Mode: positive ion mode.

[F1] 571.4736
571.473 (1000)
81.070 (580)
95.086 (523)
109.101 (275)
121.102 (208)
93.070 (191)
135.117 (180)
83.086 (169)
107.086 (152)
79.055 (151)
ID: Best ion formula, uncertain: C37H63O4+. Elutes at 608 s.
Peak assignments: m/z 79.055 C6H7+; m/z 81.070 C6H9+; m/z 83.086 C6H11+; m/z 93.070 C7H9+; m/z 95.086 C7H11+; m/z 107.086 C8H11+; m/z 109.101 C8H13+; m/z 121.102 C9H13+; m/z 135.117 C10H15+; m/z 571.473 precursor

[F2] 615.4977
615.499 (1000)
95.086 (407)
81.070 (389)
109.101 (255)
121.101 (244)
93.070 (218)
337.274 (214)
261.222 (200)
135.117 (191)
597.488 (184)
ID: Ion formula C39H67O5+; adduct and structure open. Likely class: Glycerolipids. Estimated probability 0.99. Elutes at 614 s.
Peak assignments: m/z 81.070 C6H9+; m/z 93.070 C7H9+; m/z 95.086 C7H11+; m/z 109.101 C8H13+; m/z 121.101 C9H13+; m/z 135.117 C10H15+; m/z 261.222 C18H29O+; m/z 337.274 C21H37O3+; m/z 597.488 C39H65O4+ (loss of H2O); m/z 615.499 precursor

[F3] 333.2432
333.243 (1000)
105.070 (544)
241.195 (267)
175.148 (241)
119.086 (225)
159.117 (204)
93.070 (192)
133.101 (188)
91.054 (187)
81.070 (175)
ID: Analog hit: *OCC1CO1 with * = one 20:4 acyl chain | [M+H]+ | delta -28.0313 | -C2H4. Likely C21H32O3, observed as [M+H]+. Likely change: C2H4 fewer (chain two carbons shorter). The link is tentative. Elutes at 620 s.
Peak assignments: m/z 81.070 C6H9+; m/z 91.054 C7H7+; m/z 93.070 C7H9+; m/z 105.070 C8H9+; m/z 119.086 C9H11+; m/z 133.101 C10H13+; m/z 159.117 C12H15+; m/z 175.148 C13H19+; m/z 241.195 C18H25+ (loss of C3H8O3); m/z 333.243 precursor

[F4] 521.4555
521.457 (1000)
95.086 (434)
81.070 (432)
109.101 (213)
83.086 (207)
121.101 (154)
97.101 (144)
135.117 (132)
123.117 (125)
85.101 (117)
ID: Likely formula C33H62O5 ([M+H-H2O]+, ion C33H61O4+). Estimated probability 0.98. Elutes at 626 s.
Peak assignments: m/z 81.070 C6H9+; m/z 83.086 C6H11+; m/z 85.101 C6H13+; m/z 95.086 C7H11+; m/z 97.101 C7H13+; m/z 109.101 C8H13+; m/z 121.101 C9H13+; m/z 123.117 C9H15+; m/z 135.117 C10H15+; m/z 521.457 precursor

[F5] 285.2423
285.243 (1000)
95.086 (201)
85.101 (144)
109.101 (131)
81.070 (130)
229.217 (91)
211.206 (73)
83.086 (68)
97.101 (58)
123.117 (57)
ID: Ion formula C17H33O3+; adduct and structure open. Possibly formed in the source. Estimated probability 1.00. Elutes at 626 s.
Peak assignments: m/z 81.070 C6H9+; m/z 83.086 C6H11+; m/z 85.101 C6H13+; m/z 95.086 C7H11+; m/z 97.101 C7H13+; m/z 109.101 C8H13+; m/z 123.117 C9H15+; m/z 211.206 C14H27O+ (loss of C3H6O2); m/z 229.217 C14H29O2+ (loss of C3H4O); m/z 285.243 precursor

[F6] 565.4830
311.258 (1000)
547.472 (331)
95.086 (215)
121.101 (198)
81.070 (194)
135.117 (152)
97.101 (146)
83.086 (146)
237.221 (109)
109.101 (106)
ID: Ion formula C35H65O5+; adduct and structure open. Estimated probability 0.97. Elutes at 630 s.
Peak assignments: m/z 81.070 C6H9+; m/z 83.086 C6H11+; m/z 95.086 C7H11+; m/z 97.101 C7H13+; m/z 109.101 C8H13+; m/z 121.101 C9H13+; m/z 135.117 C10H15+; m/z 237.221 C16H29O+; m/z 311.258 C19H35O3+; m/z 547.472 C35H63O4+ (loss of H2O)

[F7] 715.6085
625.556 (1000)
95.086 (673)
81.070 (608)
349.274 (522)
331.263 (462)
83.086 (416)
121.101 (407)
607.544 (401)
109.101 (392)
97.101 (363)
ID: Likely formula C42H82O8 ([M+H]+, ion C42H83O8+). Estimated probability 0.89. Elutes at 637 s.
Peak assignments: m/z 81.070 C6H9+; m/z 83.086 C6H11+; m/z 95.086 C7H11+; m/z 97.101 C7H13+; m/z 109.101 C8H13+; m/z 121.101 C9H13+; m/z 331.263 C22H35O2+; m/z 349.274 C22H37O3+; m/z 625.556 C42H73O3+ (loss of H10O5)

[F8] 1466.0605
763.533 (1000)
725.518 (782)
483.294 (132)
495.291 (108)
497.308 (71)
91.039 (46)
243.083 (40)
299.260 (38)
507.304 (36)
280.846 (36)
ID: Unknown. Elutes at 651 s.

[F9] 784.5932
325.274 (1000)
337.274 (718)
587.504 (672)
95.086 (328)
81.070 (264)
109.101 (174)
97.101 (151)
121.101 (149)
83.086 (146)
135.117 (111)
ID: Level 3: MGDG 17:1_18:2 | C44H78O10 | [M+NH4]+. Elutes at 652 s.
Peak assignments: m/z 81.070 C6H9+; m/z 83.086 C6H11+; m/z 95.086 C7H11+; m/z 97.101 C7H13+; m/z 109.101 C8H13+; m/z 121.101 C9H13+; m/z 135.117 C10H15+; m/z 325.274 C20H37O3+; m/z 337.274 C21H37O3+; m/z 587.504 C38H67O4+

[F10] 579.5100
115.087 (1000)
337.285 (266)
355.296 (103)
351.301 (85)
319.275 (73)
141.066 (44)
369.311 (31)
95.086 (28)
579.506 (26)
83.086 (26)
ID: Ion formula C35H67N2O4+; adduct and structure open. Estimated probability 0.97. Elutes at 657 s.
Peak assignments: m/z 115.087 C5H11N2O+; m/z 141.066 C6H9N2O2+; m/z 319.275 C20H35N2O+; m/z 337.285 C20H37N2O2+; m/z 351.301 C21H39N2O2+; m/z 355.296 C20H39N2O3+; m/z 579.506 precursor

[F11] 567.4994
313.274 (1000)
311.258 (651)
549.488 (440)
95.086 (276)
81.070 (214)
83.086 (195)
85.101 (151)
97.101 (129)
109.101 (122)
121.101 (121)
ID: Likely formula C35H66O5 ([M+H]+, ion C35H67O5+). Estimated probability 1.00. Elutes at 664 s.
Peak assignments: m/z 81.070 C6H9+; m/z 83.086 C6H11+; m/z 85.101 C6H13+; m/z 95.086 C7H11+; m/z 97.101 C7H13+; m/z 109.101 C8H13+; m/z 121.101 C9H13+; m/z 311.258 C19H35O3+; m/z 313.274 C19H37O3+; m/z 549.488 C35H65O4+ (loss of H2O)

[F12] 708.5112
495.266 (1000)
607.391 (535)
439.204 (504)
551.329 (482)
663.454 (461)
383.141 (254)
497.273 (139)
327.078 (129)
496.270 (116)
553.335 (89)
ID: Not annotated. Elutes at 705 s.

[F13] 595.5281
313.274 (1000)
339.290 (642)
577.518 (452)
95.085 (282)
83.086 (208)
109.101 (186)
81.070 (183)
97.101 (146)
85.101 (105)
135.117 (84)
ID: Likely formula C37H70O5 ([M+H]+, ion C37H71O5+). Likely class: Glycerolipids. Estimated probability 0.98. Elutes at 711 s.
Peak assignments: m/z 81.070 C6H9+; m/z 83.086 C6H11+; m/z 85.101 C6H13+; m/z 95.085 C7H11+; m/z 97.101 C7H13+; m/z 109.101 C8H13+; m/z 135.117 C10H15+; m/z 313.274 C19H37O3+; m/z 339.290 C21H39O3+; m/z 577.518 C37H69O4+ (loss of H2O)

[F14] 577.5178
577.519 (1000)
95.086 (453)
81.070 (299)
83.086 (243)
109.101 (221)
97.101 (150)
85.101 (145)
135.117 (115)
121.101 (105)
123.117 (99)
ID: Ion formula C37H69O4+; adduct and structure open. Likely class: Glycerolipids. Estimated probability 1.00. Co-elutes with F13, which gives this ion as a fragment: possibly formed in the source. Elutes at 711 s.
Peak assignments: m/z 81.070 C6H9+; m/z 83.086 C6H11+; m/z 85.101 C6H13+; m/z 95.086 C7H11+; m/z 97.101 C7H13+; m/z 109.101 C8H13+; m/z 121.101 C9H13+; m/z 123.117 C9H15+; m/z 135.117 C10H15+; m/z 577.519 precursor

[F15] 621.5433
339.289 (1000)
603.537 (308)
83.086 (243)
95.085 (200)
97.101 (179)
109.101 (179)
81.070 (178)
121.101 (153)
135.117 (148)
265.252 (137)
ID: Tentative: DG 18:1_18:1 (C39H72O5, [M+H]+). Double-bond positions are not determined. Elutes at 714 s.
Peak assignments: m/z 81.070 C6H9+; m/z 83.086 C6H11+; m/z 95.085 C7H11+; m/z 97.101 C7H13+; m/z 109.101 C8H13+; m/z 121.101 C9H13+; m/z 135.117 C10H15+; m/z 265.252 C18H33O+; m/z 339.289 C21H39O3+

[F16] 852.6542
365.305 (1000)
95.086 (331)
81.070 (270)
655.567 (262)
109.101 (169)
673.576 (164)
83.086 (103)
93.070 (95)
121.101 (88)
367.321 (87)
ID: Fragments are those of a monogalactosyldiacylglycerol. Mass fits MGDG 20:2_20:2, C49H86O10, as [M+NH4]+. Elutes at 717 s.
Peak assignments: m/z 81.070 C6H9+; m/z 83.086 C6H11+; m/z 93.070 C7H9+; m/z 95.086 C7H11+; m/z 109.101 C8H13+; m/z 121.101 C9H13+; m/z 365.305 C23H41O3+; m/z 367.321 C23H43O3+; m/z 655.567 C43H75O4+; m/z 673.576 C43H77O5+

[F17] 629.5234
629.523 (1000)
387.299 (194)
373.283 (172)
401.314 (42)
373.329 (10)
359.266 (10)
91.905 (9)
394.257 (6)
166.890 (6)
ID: Ion formula C37H70N2NaO4+; adduct and structure open. Another ion of the same compound would help confirm this. Estimated probability 0.90. Elutes at 722 s.
Peak assignments: m/z 359.266 C20H36N2NaO2+; m/z 373.283 C21H38N2NaO2+; m/z 387.299 C22H40N2NaO2+; m/z 401.314 C23H42N2NaO2+; m/z 629.523 precursor

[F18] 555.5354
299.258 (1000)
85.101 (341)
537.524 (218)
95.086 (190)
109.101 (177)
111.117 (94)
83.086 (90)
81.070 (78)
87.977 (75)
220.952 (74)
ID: Ion formula C35H71O4+; adduct and structure open. Likely class: Glycerolipids. Estimated probability 1.00. Elutes at 730 s.
Peak assignments: m/z 81.070 C6H9+; m/z 83.086 C6H11+; m/z 85.101 C6H13+; m/z 95.086 C7H11+; m/z 109.101 C8H13+; m/z 111.117 C8H15+; m/z 299.258 C18H35O3+; m/z 537.524 C35H69O3+ (loss of H2O)

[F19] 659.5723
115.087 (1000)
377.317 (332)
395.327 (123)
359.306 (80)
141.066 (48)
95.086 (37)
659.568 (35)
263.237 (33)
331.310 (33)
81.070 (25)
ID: Best ion formula, uncertain: C41H75N2O4+. Another ion of the same compound would help confirm this. Estimated probability 0.65. Elutes at 732 s.
Peak assignments: m/z 115.087 C5H11N2O+; m/z 141.066 C6H9N2O2+; m/z 359.306 C23H39N2O+; m/z 377.317 C23H41N2O2+; m/z 395.327 C23H43N2O3+; m/z 659.568 precursor

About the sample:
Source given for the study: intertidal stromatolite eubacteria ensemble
Mass spectrometer: Q Exactive
Preparation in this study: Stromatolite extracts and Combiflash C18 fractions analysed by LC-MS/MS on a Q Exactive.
Setting: intertidal pool
Study: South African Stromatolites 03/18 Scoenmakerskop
